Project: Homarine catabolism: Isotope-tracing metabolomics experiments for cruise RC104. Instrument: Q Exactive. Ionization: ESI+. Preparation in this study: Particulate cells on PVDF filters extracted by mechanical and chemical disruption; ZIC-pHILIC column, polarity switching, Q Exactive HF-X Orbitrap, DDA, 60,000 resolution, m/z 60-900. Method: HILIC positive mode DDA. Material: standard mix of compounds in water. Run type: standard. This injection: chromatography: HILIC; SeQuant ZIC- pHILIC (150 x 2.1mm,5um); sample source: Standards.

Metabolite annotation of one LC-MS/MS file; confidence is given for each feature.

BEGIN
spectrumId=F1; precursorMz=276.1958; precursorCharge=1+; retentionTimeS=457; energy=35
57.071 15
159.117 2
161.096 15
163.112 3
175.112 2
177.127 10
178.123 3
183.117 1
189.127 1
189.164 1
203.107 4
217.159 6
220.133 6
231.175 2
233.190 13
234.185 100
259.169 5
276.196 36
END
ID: Composition C17H26NO2+; not identified further. Estimated probability 0.93.
Peak formulas, by exact mass: 57.071 = C4H9+; 161.096 = C11H13O+; 177.127 = C12H17O+; 203.107 = C13H15O2+; 217.159 = C15H21O+; 220.133 = C13H18NO2+; 233.190 = C16H25O+; 234.185 = C15H24NO+; 259.169 = C17H23O2+; 276.196 = precursor
Ranked candidates for C17H25NO2 [M+H]+: CC(C)(C)c1cc(C2CC(=O)N2)cc(C(C)(C)C)c1O (in silico) (10%); 3-(3,5-ditert-butyl-2-hydroxyphenyl)prop-2-enamide, CC(C)(C)c1cc(C=CC(N)=O)c(O)c(C(C)(C)C)c1 (3%); none of these (87%)

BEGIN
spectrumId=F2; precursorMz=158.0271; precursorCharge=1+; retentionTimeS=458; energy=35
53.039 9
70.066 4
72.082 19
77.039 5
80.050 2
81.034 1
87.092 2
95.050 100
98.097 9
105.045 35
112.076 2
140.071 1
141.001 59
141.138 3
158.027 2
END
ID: Composition C6H8NO2S+; not identified further. Estimated probability 1.00.
Peak formulas, by exact mass: 53.039 = C4H5+; 70.066 = C4H8N+; 77.039 = C6H5+; 95.050 = C6H7O+; 141.001 = C6H5O2S+; 158.027 = precursor

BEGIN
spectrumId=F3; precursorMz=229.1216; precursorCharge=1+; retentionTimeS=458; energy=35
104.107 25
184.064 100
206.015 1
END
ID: Composition C7H21N2O4S+; not identified further. This ion alone may not settle the call. Estimated probability 0.97.
Peak formulas, by exact mass: 104.107 = C5H14NO+; 184.064 = C5H14NO4S+

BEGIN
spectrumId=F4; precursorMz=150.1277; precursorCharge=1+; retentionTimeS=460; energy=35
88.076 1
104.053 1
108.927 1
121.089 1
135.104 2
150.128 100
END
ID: Composition C10H16N+; not identified further. Estimated probability 0.99.
Peak formulas, by exact mass: 121.089 = C8H11N+•; 135.104 = C9H13N+•; 150.128 = precursor

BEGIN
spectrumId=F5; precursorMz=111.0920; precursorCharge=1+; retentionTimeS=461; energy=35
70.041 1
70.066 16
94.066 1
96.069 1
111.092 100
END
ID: Composition C6H11N2+; not identified further. Estimated probability 0.99.
Peak formulas, by exact mass: 70.066 = C4H8N+; 111.092 = precursor

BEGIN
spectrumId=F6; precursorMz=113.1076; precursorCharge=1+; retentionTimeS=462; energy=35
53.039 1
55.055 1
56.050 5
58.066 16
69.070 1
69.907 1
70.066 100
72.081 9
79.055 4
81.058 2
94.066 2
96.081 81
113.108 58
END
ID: Ion C6H13N2+, likely [M+H]+ of C6H12N2; structure open. Estimated probability 0.96.
Peak formulas, by exact mass: 56.050 = C3H6N+; 58.066 = C3H8N+; 70.066 = C4H8N+; 72.081 = C4H10N+; 96.081 = C6H10N+; 113.108 = precursor

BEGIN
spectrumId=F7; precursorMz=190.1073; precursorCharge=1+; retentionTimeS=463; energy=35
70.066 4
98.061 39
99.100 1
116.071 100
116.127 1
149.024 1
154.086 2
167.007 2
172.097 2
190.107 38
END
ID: Composition C8H16NO4+; not identified further. Class: Carboxylic acids and derivatives. Estimated probability 1.00.
Peak formulas, by exact mass: 98.061 = C5H8NO+; 116.071 = C5H10NO2+; 190.107 = precursor

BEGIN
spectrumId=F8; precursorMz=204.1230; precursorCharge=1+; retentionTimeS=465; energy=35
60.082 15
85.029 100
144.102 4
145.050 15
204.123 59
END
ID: Composition C9H18NO4+; not identified further. Estimated probability 1.00.
Peak formulas, by exact mass: 60.082 = C3H10N+; 85.029 = C4H5O2+; 144.102 = C7H14NO2+; 145.050 = C6H9O4+; 204.123 = precursor
